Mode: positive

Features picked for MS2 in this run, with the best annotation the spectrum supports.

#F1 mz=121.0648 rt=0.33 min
56.0500[0.05]; 74.0603[0.10]; 77.0388[0.01]; 91.0543[0.27] = C7H7+ loss of CH2O; 92.0578[0.01]; 93.0699[0.42] = C7H9+ loss of CO; 94.0732[0.01]; 95.0492[0.17] = C6H7O+ loss of C2H2; 102.0550[0.02]; 103.0543[0.33] = C8H7+ loss of H2O; 104.0575[0.01]; 105.0448[0.02]; 121.0648[1.00] = precursor
Result: Ion formula C8H9O+; adduct and structure open. Estimated probability 1.00.

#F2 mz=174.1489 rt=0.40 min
58.0656[0.07] = C3H8N+ loss of C6H12O2; 59.0734[0.04]; 60.0448[0.01] = C2H6NO+ loss of C7H14O; 60.0561[0.02]; 60.0812[0.25] = C3H10N+ loss of C6H10O2; 69.0703[0.04] = C5H9+ loss of C4H11NO2; 70.0655[0.05] = C4H8N+ loss of C5H12O2; 72.0811[0.02] = C4H10N+ loss of C5H10O2; 73.0651[0.02] = C4H9O+ loss of C5H11NO; 84.0810[0.01] = C5H10N+ loss of C4H10O2; 86.0966[0.12] = C5H12N+ loss of C4H8O2; 87.0999[0.01]; 112.0757[0.02] = C6H10NO+ loss of C3H10O; 114.0550[0.02]; 116.0707[0.03] = C5H10NO2+ loss of C4H10; 118.0865[0.01] = C5H12NO2+ loss of C4H8; 128.0707[0.03]; 128.1072[0.02] = C7H14NO+ loss of C2H6O; 129.1023[0.01]; 132.1020[0.03] = C6H14NO2+ loss of C3H6; 156.0655[0.01]; 174.1490[1.00] = precursor
Result: Ion formula C9H20NO2+; adduct and structure open. Estimated probability 1.00.

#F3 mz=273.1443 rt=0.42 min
70.0655[0.60] = C4H8N+; 72.0810[0.24] = C4H10N+; 84.0446[0.18] = C4H6NO+ loss of C8H15NO4; 84.0810[0.34] = C5H10N+ loss of C7H11NO5; 86.0965[0.42] = C5H12N+ loss of C7H9NO5; 114.0663[0.31]; 116.0706[0.16] = C5H10NO2+ loss of C7H11NO3; 121.0650[0.20] = C8H9O+ loss of C4H12N2O4; 127.0391[0.09] = C6H7O3+ loss of C6H14N2O2; 127.0869[0.14] = C6H11N2O+ loss of C6H10O4; 128.0706[0.10] = C6H10NO2+ loss of C6H11NO3; 129.1023[0.09] = C6H13N2O+ loss of C6H8O4; 130.0865[0.13] = C6H12NO2+ loss of C6H9NO3; 159.0767[0.16] = C6H11N2O3+ loss of C6H10O2; 173.0928[0.15] = C7H13N2O3+ loss of C5H8O2; 175.1194[0.27]; 177.1024[0.09] = C10H13N2O+ loss of C2H8O4; 219.1134[0.14] = C12H15N2O2+ loss of 3 H2O; 227.1396[0.22] = C11H19N2O3+ loss of CH2O2; 237.1236[0.11] = C12H17N2O3+ loss of 2 H2O; 255.1329[0.28]; 273.1444[1.00] = precursor
Result: Ion formula C12H21N2O5+; adduct and structure open. This ion alone may not settle the call. Estimated probability 0.95.

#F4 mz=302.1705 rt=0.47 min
60.0448[0.13] = C2H6NO+; 70.0655[1.00] = C4H8N+; 72.0811[0.22] = C4H10N+; 84.0809[0.09] = C5H10N+; 86.0965[0.17] = C5H12N+; 110.0713[0.04] = C5H8N3+ loss of C8H16O5; 114.0663[0.11] = C4H8N3O+ loss of C9H16O4; 116.0707[0.04]; 118.0862[0.05] = C5H12NO2+ loss of C8H12N2O3; 120.0810[0.04] = C8H10N+ loss of C5H14N2O5; 129.1025[0.03]; 130.0863[0.04]; 133.0610[0.04]; 137.0460[0.06]; 143.1180[0.04] = C7H15N2O+ loss of C6H9NO4; 157.0973[0.62] = C7H13N2O2+ loss of C6H11NO3; 185.0921[0.44] = C8H13N2O3+ loss of C5H11NO2; 215.1393[0.77] = C10H19N2O3+ loss of C3H5NO2; 216.1419[0.03]; 222.0437[0.06]; 240.0547[0.04]; 302.1703[0.19] = precursor
Result: Likely formula C13H23N3O5 ([M+H]+, ion C13H24N3O5+). Class: Carboxylic acids and derivatives. Estimated probability 0.98.

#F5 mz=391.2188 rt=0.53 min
70.0655[0.03]; 71.0859[0.02]; 74.0603[0.07] = C3H8NO+; 84.0446[0.03]; 84.0810[0.02]; 86.0966[0.25] = C5H12N+; 101.0711[0.13] = C4H9N2O+; 102.0549[0.03]; 120.0658[0.03]; 142.1229[0.06] = C8H16NO+; 143.1179[0.05] = C7H15N2O+; 149.0235[0.14] = C8H5O3+; 159.0766[0.14] = C6H11N2O3+; 177.0872[0.05] = C6H13N2O4+; 187.1443[1.00] = C9H19N2O2+; 188.1478[0.05]; 215.1393[0.19] = C10H19N2O3+ loss of C6H12N2O4; 272.1607[0.03]
Result: Likely formula C16H30N4O7 ([M+H]+, ion C16H31N4O7+). Class: Polypeptides. Estimated probability 1.00.

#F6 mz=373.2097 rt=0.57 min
60.0450[0.03]; 70.0655[0.80] = C4H8N+; 72.0811[0.05] = C4H10N+; 83.0606[0.03]; 84.0444[0.05] = C4H6NO+; 84.0810[0.05] = C5H10N+; 86.0965[0.19] = C5H12N+; 87.0554[0.03]; 116.0706[0.04]; 129.1024[0.05] = C6H13N2O+; 130.0504[0.04]; 130.0863[0.04] = C6H12NO2+; 131.0813[0.07] = C5H11N2O2+; 132.0771[0.05] = C4H10N3O2+; 147.0764[0.05] = C5H11N2O3+; 159.0766[0.04]; 167.0817[0.03]; 169.1338[0.04] = C9H17N2O+; 215.1394[1.00] = C10H19N2O3+ loss of C6H10N2O3; 216.1429[0.05]; 217.1181[0.05] = C9H17N2O4+ loss of C7H12N2O2; 226.0832[0.03]
Result: Likely formula C16H28N4O6 ([M+H]+, ion C16H29N4O6+). Class: Polypeptides. Estimated probability 0.99.
Structure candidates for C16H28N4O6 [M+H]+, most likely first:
  CC(NC(=O)C(N)CO)C(=O)N1CCCC1C(=O)NC(C(=O)O)C(C)C (in silico), p=6%
  CC(N)C(=O)NC(CO)C(=O)N1CCCC1C(=O)NC(C(=O)O)C(C)C (in silico), p=6%
  other, p=88%

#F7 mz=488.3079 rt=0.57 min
70.0655[0.25] = C4H8N+; 72.0811[0.85] = C4H10N+; 84.0446[0.04] = C4H6NO+; 84.0809[0.44] = C5H10N+; 86.0966[0.66] = C5H12N+; 102.0553[0.18] = C4H8NO2+; 129.1023[0.90] = C6H13N2O+; 130.0864[0.55] = C6H12NO2+; 147.1129[0.95] = C6H15N2O2+; 187.1082[0.10] = C8H15N2O3+; 197.1284[0.08] = C10H17N2O2+; 201.1233[0.65] = C9H17N2O3+; 215.1393[0.12] = C10H19N2O3+; 229.1184[0.81] = C10H17N2O4+; 229.1532[0.04]; 242.1869[0.13] = C12H24N3O2+; 260.1967[0.92] = C12H26N3O3+; 261.1990[0.04]; 342.2024[0.08] = C16H28N3O5+ loss of C6H14N2O2; 371.2293[0.11] = C17H31N4O5+ loss of C5H11NO2; 389.2401[0.04]; 488.3075[1.00] = precursor
Result: Likely formula C22H41N5O7 ([M+H]+, ion C22H42N5O7+). Class: Polypeptides. Estimated probability 1.00.

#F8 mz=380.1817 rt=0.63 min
70.0655[1.00] = C4H8N+; 72.0811[0.14] = C4H10N+; 74.0605[0.03]; 84.0446[0.06] = C4H6NO+; 84.0811[0.08] = C5H10N+; 86.0966[0.33] = C5H12N+; 88.0398[0.02]; 98.0603[0.02]; 110.0715[0.08] = C5H8N3+; 116.0709[0.09] = C5H10NO2+; 120.0810[0.15] = C8H10N+; 133.0616[0.03]; 136.0759[0.36] = C8H10NO+; 171.1128[0.03]; 175.1189[0.03]; 199.1080[0.09] = C9H15N2O3+ loss of C9H11NO3; 217.1186[0.60] = C9H17N2O4+ loss of C9H9NO2; 219.1493[0.07] = C13H19N2O+ loss of C5H7NO5; 233.1276[0.11] = C13H17N2O2+ loss of C5H9NO4; 261.1234[0.08] = C14H17N2O3+ loss of C4H9NO3; 362.1678[0.02]; 380.1818[0.15] = precursor
Result: Likely formula C18H25N3O6 ([M+H]+, ion C18H26N3O6+). Estimated probability 0.98.
Structure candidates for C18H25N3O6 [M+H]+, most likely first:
  Tyr-Pro-Thr, CC(O)C(NC(=O)C1CCCN1C(=O)C(N)Cc1ccc(O)cc1)C(=O)O, p=49%
  Thr-Pro-Tyr, CC(O)C(N)C(=O)N1CCCC1C(=O)NC(Cc1ccc(O)cc1)C(=O)O, p=4%
  other, p=47%

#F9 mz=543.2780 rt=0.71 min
70.0654[0.79] = C4H8N+; 86.0966[0.28] = C5H12N+; 87.0558[0.02]; 102.0550[0.02]; 115.0870[0.04]; 167.0817[0.05] = C8H11N2O2+; 170.0450[0.04] = C7H8NO4+; 184.1081[0.08] = C8H14N3O2+; 186.0885[0.02]; 187.0715[0.10] = C7H11N2O4+; 195.0768[0.04]; 204.0981[0.18] = C7H14N3O4+; 212.1032[0.42] = C9H14N3O3+; 213.0883[0.03]; 215.1394[0.10] = C10H19N2O3+; 238.1188[0.05] = C11H16N3O3+; 243.1335[0.04]; 244.1660[0.03]; 283.1390[0.03]; 284.1238[0.15] = C12H18N3O5+; 301.1503[1.00]; 302.1530[0.04]
Result: Likely formula C23H38N6O9 ([M+H]+, ion C23H39N6O9+). Estimated probability 0.91.

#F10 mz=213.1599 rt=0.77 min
51.9799[0.05]; 56.9655[0.05]; 66.0186[0.06]; 70.0655[0.31] = C4H8N+ loss of C7H13NO2; 72.0812[0.69] = C4H10N+ loss of C7H11NO2; 84.0811[0.13] = C5H10N+ loss of C6H11NO2; 84.9599[0.07]; 86.0965[1.00] = C5H12N+ loss of C6H9NO2; 87.1000[0.07]; 88.0758[0.65] = C4H10NO+ loss of C7H11NO; 96.0588[0.06]; 110.0712[0.09]; 111.8805[0.06]; 134.8690[0.07]; 154.9310[0.12]; 154.9421[0.10]; 172.9406[0.71]; 172.9548[0.22]; 190.9523[0.92]; 195.9598[0.28]; 196.0981[0.10]; 213.1601[0.23] = precursor
Result: Ion formula C11H21N2O2+; adduct and structure open. Class: Carboxylic acids and derivatives. Estimated probability 1.00.

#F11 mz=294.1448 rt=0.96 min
69.0703[0.03]; 70.0654[0.04]; 72.0812[0.11] = C4H10N+; 74.0604[0.03]; 84.0446[0.10] = C4H6NO+; 84.0809[0.22] = C5H10N+; 86.0965[0.81] = C5H12N+; 102.0552[0.03]; 114.0664[0.03]; 120.0808[1.00] = C8H10N+ loss of C6H10N2O4; 121.0843[0.05]; 129.1023[0.05] = C6H13N2O+ loss of C8H7NO3; 130.0862[0.05] = C6H12NO2+ loss of C8H8N2O2; 136.0755[0.04] = C8H10NO+ loss of C6H10N2O3; 147.1129[0.05] = C6H15N2O2+ loss of C8H5NO2; 166.0868[0.11] = C9H12NO2+ loss of C5H8N2O2; 177.1024[0.46] = C10H13N2O+ loss of C4H7NO3; 182.1289[0.22] = C9H16N3O+ loss of C5H4O3; 205.0981[0.09] = C11H13N2O2+ loss of C3H7NO2; 231.1137[0.04] = C13H15N2O2+ loss of CH5NO2; 275.3065[0.03]; 277.1186[0.04]
Result: Likely formula C14H19N3O4 ([M+H]+, ion C14H20N3O4+). Estimated probability 0.92.

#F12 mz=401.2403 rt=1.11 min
70.0655[0.78] = C4H8N+; 72.0813[0.22] = C4H10N+; 86.0969[0.16] = C5H12N+; 99.1284[0.03]; 110.0715[0.03]; 159.1130[0.04]; 173.0934[0.03]; 187.1080[0.20] = C8H15N2O3+; 215.1393[1.00] = C10H19N2O3+ loss of C8H14N2O3
Result: Likely formula C18H32N4O6 ([M+H]+, ion C18H33N4O6+). Estimated probability 0.99.
Structure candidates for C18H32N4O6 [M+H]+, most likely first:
  CC(C)C(N)C(=O)NC(CO)C(=O)N1CCCC1C(=O)NC(C(=O)O)C(C)C (in silico), p=7%
  CC(C)C(NC(=O)C1CCCN1C(=O)C(NC(=O)C(N)CO)C(C)C)C(=O)O (in silico), p=4%
  other, p=89%

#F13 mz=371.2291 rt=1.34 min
70.0655[0.72] = C4H8N+; 72.0812[0.07] = C4H10N+; 75.1055[0.05]; 84.0813[0.07] = C5H10N+; 86.0966[0.28] = C5H12N+; 88.0456[0.05]; 105.0005[0.06]; 113.0713[0.07] = C5H9N2O+; 137.8652[0.06]; 150.9429[0.06]; 157.1342[0.10] = C8H17N2O+; 169.1339[0.05] = C9H17N2O+; 187.1077[1.00] = C8H15N2O3+ loss of C9H16N2O2; 247.1187[0.81]; 327.0752[0.10]
Result: Likely formula C17H30N4O5 ([M+H]+, ion C17H31N4O5+). Class: Polypeptides. Estimated probability 0.94.

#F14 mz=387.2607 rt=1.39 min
70.0655[0.53] = C4H8N+; 72.0811[1.00] = C4H10N+; 84.0810[0.08] = C5H10N+; 86.0968[0.37] = C5H12N+; 109.0087[0.05]; 114.0662[0.06] = C4H8N3O+; 130.0862[0.06] = C6H12NO2+; 131.0814[0.06] = C5H11N2O2+; 155.0953[0.07]; 171.1493[0.59] = C9H19N2O+; 182.8585[0.06]; 187.1077[0.06] = C8H15N2O3+; 189.1235[0.41] = C8H17N2O3+ loss of C10H18N2O2; 199.1439[0.41] = C10H19N2O2+ loss of C8H16N2O3; 229.1548[0.36] = C11H21N2O3+ loss of C7H14N2O2
Result: Likely formula C18H34N4O5 ([M+H]+, ion C18H35N4O5+). Class: Polypeptides. Estimated probability 0.96.
Structure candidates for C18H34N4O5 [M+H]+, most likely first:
  CC(NC(=O)C(NC(=O)C(NC(=O)C(N)C(C)C)C(C)C)C(C)C)C(=O)O (in silico), p=14%
  other, p=86%

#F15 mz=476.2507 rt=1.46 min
60.0093[0.05]; 63.0230[0.04] = C5H3+; 70.0654[0.74] = C4H8N+; 72.0812[0.42] = C4H10N+; 84.0444[0.06] = C4H6NO+; 86.0966[0.22] = C5H12N+; 103.0507[0.06] = C3H7N2O2+; 120.0811[0.30] = C8H10N+; 126.8995[0.06]; 134.0379[0.05]; 213.0871[0.10] = C9H13N2O4+; 219.1495[0.07] = C13H19N2O+; 230.1139[1.00] = C9H16N3O4+; 327.9207[0.06]; 386.8494[0.06]
Result: Ion formula C23H34N5O6+; adduct and structure open. Estimated probability 0.99.

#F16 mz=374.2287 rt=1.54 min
50.9718[0.03]; 51.9386[0.02]; 56.9719[0.02]; 61.9922[0.03]; 68.8795[0.03]; 70.0656[0.08] = C4H8N+; 72.0810[0.11] = C4H10N+; 84.0810[0.04]; 86.0966[1.00] = C5H12N+; 87.1003[0.04]; 129.1026[0.04] = C6H13N2O+; 140.0682[0.38]; 143.1185[0.05] = C7H15N2O+; 199.1810[0.23] = C11H23N2O+ loss of C6H9NO5; 203.1397[0.04]; 300.8705[0.04]
Result: Ion formula C17H32N3O6+; adduct and structure open. Estimated probability 0.96.
Structure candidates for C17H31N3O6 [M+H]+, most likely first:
  Leu-Leu-Glu, CC(C)CC(N)C(=O)NC(CC(C)C)C(=O)NC(CCC(=O)O)C(=O)O, p=19%
  Ile-Ile-Glu, CCC(C)C(N)C(=O)NC(C(=O)NC(CCC(=O)O)C(=O)O)C(C)CC, p=13%
  Leu-Ile-Glu, CCC(C)C(NC(=O)C(N)CC(C)C)C(=O)NC(CCC(=O)O)C(=O)O, p=11%
  Ile-Leu-Glu, CCC(C)C(N)C(=O)NC(CC(C)C)C(=O)NC(CCC(=O)O)C(=O)O, p=5%
  other, p=52%

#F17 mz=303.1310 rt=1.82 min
53.0743[0.05]; 70.0656[0.29] = C4H8N+; 72.0811[0.10] = C4H10N+; 84.0813[0.11] = C5H10N+; 86.0966[0.59] = C5H12N+; 87.1000[0.08]; 100.0506[0.08]; 110.0715[0.32]; 129.1029[0.10] = C6H13N2O+ loss of C8H7NaO3; 132.1022[0.09] = C6H14NO2+ loss of C8H6NNaO2; 136.0756[0.07] = C8H10NO+ loss of C6H10NNaO3; 303.1313[1.00] = precursor
Result: Likely formula C14H20N2O4 ([M+Na]+, ion C14H20N2NaO4+). Class: Carboxylic acids and derivatives. This ion alone may not settle the call. Estimated probability 0.93.

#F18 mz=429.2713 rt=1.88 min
53.9674[0.03]; 70.0655[1.00] = C4H8N+; 72.0810[0.30] = C4H10N+; 76.8783[0.04]; 84.0448[0.03]; 84.0807[0.13] = C5H10N+; 86.0966[0.40] = C5H12N+; 101.8822[0.03]; 110.0715[0.04]; 128.9157[0.04]; 136.0767[0.04]; 156.0767[0.03]; 175.1196[0.05] = C6H15N4O2+; 183.1472[0.03]; 197.1295[0.05] = C10H17N2O2+; 199.1801[0.12] = C11H23N2O+; 203.1026[0.88] = C8H15N2O4+; 211.1439[0.04]; 217.1196[0.04] = C9H17N2O4+; 229.1543[0.04] = C11H21N2O3+; 303.0081[0.04]
Result: Likely formula C20H36N4O6 ([M+H]+, ion C20H37N4O6+). Class: Polypeptides. Estimated probability 0.98.

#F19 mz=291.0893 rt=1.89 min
67.0543[0.10] = C5H7+; 70.0654[0.58] = C4H8N+; 71.0493[0.09] = C4H7O+; 72.0811[0.15] = C4H10N+; 79.0544[0.09] = C6H7+; 84.0809[0.34] = C5H10N+; 84.9601[0.08]; 86.0964[0.36] = C5H12N+; 91.0544[0.31] = C7H7+; 105.0700[0.28] = C8H9+ loss of C7H7ClN2O2; 119.0860[0.08] = C9H11+ loss of C6H5ClN2O2; 120.0808[0.10] = C8H10N+ loss of C7H6ClNO2; 129.1011[0.09]; 133.1013[1.00] = C10H13+ loss of C5H3ClN2O2; 136.0764[0.09] = C8H10NO+ loss of C7H6ClNO; 147.1162[0.16] = C11H15+ loss of C4HClN2O2; 175.1122[0.44] = C12H15O+ loss of C3HClN2O; 193.1224[0.38]; 209.9366[0.07]; 211.1331[0.10]; 245.0857[0.25]; 273.0798[0.11] = C15H14ClN2O+ loss of H2O
Result: Formula only (level 4): C15H15ClN2O2, [M+H]+.

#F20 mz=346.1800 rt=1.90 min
56.0500[0.10] = C3H6N+; 70.0655[0.51] = C4H8N+; 72.0811[0.24] = C4H10N+; 74.0604[0.03]; 84.0808[0.07] = C5H10N+; 86.0966[1.00] = C5H12N+; 104.0529[0.31] = C4H10NS+; 127.0867[0.04]; 141.1023[0.10] = C7H13N2O+; 157.1338[0.06] = C8H17N2O+ loss of C7H11NO3S; 169.0975[0.07] = C8H13N2O2+ loss of C7H15NO2S; 181.0973[0.03]; 186.1239[0.29] = C8H16N3O2+ loss of C7H12O2S; 187.1273[0.06]; 199.1807[0.38] = C11H23N2O+ loss of C4H5NO3S; 201.1058[0.06] = C9H17N2OS+ loss of C6H11NO3; 215.1394[0.90] = C10H19N2O3+ loss of C5H9NOS; 216.1432[0.03]; 227.1762[0.12] = C12H23N2O2+ loss of C3H5NO2S; 229.1008[0.07] = C10H17N2O2S+ loss of C5H11NO2; 328.2234[0.03]; 346.1800[0.16] = precursor
Result: Likely formula C15H27N3O4S ([M+H]+, ion C15H28N3O4S+). Estimated probability 0.98.
Structure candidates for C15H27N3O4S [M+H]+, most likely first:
  Met-Pro-Val, CSCCC(N)C(=O)N1CCCC1C(=O)NC(C(=O)O)C(C)C, p=32%
  other, p=68%

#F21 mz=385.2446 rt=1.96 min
70.0655[0.67] = C4H8N+; 72.0811[0.11] = C4H10N+; 86.0968[0.03]; 120.0809[0.03]; 136.0762[0.04] = C8H10NO+; 143.1181[0.11] = C7H15N2O+; 169.1333[0.03]; 171.1129[0.04]; 215.1393[1.00] = C10H19N2O3+ loss of C8H14N2O2; 216.1436[0.06]
Result: Likely formula C18H32N4O5 ([M+H]+, ion C18H33N4O5+). Class: Polypeptides. Estimated probability 0.99.
Structure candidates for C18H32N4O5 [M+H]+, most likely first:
  CCC(C)C(NC(=O)CN)C(=O)N1CCCC1C(=O)NC(C(=O)O)C(C)C (in silico), p=13%
  CC(C)CC(NC(=O)CN)C(=O)N1CCCC1C(=O)NC(C(=O)O)C(C)C (in silico), p=5%
  other, p=82%

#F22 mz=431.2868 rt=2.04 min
70.0655[0.08] = C4H8N+; 72.0811[0.97] = C4H10N+; 84.0809[0.05] = C5H10N+; 86.0966[1.00] = C5H12N+; 110.0716[0.02]; 120.0656[0.07] = C4H10NO3+; 129.1025[0.02]; 171.1494[0.08] = C9H19N2O+; 185.1650[0.72] = C10H21N2O+; 199.1437[0.07] = C10H19N2O2+; 201.1235[0.13] = C9H17N2O3+; 213.1601[0.60] = C11H21N2O2+; 214.1639[0.02]; 215.1393[0.04] = C10H19N2O3+; 219.1343[0.41] = C9H19N2O4+; 229.1191[0.03]; 243.1345[0.02]; 312.2274[0.05] = C16H30N3O3+ loss of C4H9NO3
Result: Likely formula C20H38N4O6 ([M+H]+, ion C20H39N4O6+). Class: Polypeptides. Estimated probability 0.97.

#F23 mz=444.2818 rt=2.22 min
55.0547[0.03]; 70.0655[0.24] = C4H8N+; 72.0811[1.00] = C4H10N+; 84.0447[0.07] = C4H6NO+; 84.0811[0.08] = C5H10N+; 86.0965[0.34] = C5H12N+; 110.0715[0.09] = C5H8N3+; 117.1022[0.24] = C5H13N2O+; 118.0864[0.05] = C5H12NO2+; 120.0809[0.06] = C8H10N+; 129.1022[0.06] = C6H13N2O+; 136.0758[0.09] = C8H10NO+; 182.1294[0.03]; 183.1127[0.08] = C9H15N2O2+; 194.0817[0.06] = C10H12NO3+; 200.1394[0.03]; 211.1073[0.15] = C10H15N2O3+; 215.1385[0.05] = C10H19N2O3+; 217.1189[0.08] = C9H17N2O4+; 217.1551[0.03]; 228.1345[0.55] = C10H18N3O3+; 327.2017[0.10] = C15H27N4O4+ loss of C5H11NO2
Result: Likely formula C20H37N5O6 ([M+H]+, ion C20H38N5O6+). Estimated probability 0.94.

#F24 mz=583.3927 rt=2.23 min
70.0654[1.00] = C4H8N+; 70.0859[0.06]; 72.0811[0.76] = C4H10N+; 84.0810[0.25] = C5H10N+; 86.0967[0.33] = C5H12N+; 87.0560[0.07] = C3H7N2O+; 110.0715[0.40] = C5H8N3+; 112.0868[0.46] = C5H10N3+; 115.0871[0.08] = C5H11N2O+; 119.9223[0.06]; 129.1031[0.10] = C6H13N2O+; 157.1085[0.11] = C6H13N4O+; 163.0403[0.06]; 171.1492[0.35] = C9H19N2O+; 187.1075[0.07] = C8H15N2O3+; 209.1403[0.08] = C10H17N4O+; 229.1554[0.52] = C11H21N2O3+; 254.1216[0.07]; 355.2461[0.23] = C16H31N6O3+; 397.2092[0.07] = C18H29N4O6+ loss of C9H22N4; 470.3096[0.08] = C21H40N7O5+ loss of C6H11NO; 583.3925[0.88] = precursor
Result: Likely formula C27H50N8O6 ([M+H]+, ion C27H51N8O6+). Estimated probability 0.99.

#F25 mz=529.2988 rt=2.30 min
70.0655[1.00] = C4H8N+; 72.0811[0.49] = C4H10N+; 84.0446[0.05] = C4H6NO+; 84.0810[0.06] = C5H10N+; 86.0967[0.07] = C5H12N+; 101.0709[0.09] = C4H9N2O+; 157.0973[0.22] = C7H13N2O2+; 159.1129[0.10] = C7H15N2O2+; 167.0817[0.48] = C8H11N2O2+; 169.0972[0.05] = C8H13N2O2+; 185.0923[0.37] = C8H13N2O3+; 187.1081[0.10] = C8H15N2O3+; 202.1189[0.05] = C8H16N3O3+; 217.1554[0.10] = C10H21N2O3+; 226.1190[0.06] = C10H16N3O3+; 266.1499[0.21] = C13H20N3O3+; 284.1604[0.12] = C13H22N3O4+; 295.1392[0.08]; 366.2136[0.05]; 394.2085[0.21] = C18H28N5O5+ loss of C5H13NO3; 401.2401[0.37] = C18H33N4O6+ loss of C5H8N2O2; 412.2191[0.09] = C18H30N5O6+ loss of C5H11NO2
Result: Likely formula C23H40N6O8 ([M+H]+, ion C23H41N6O8+). Estimated probability 0.91.
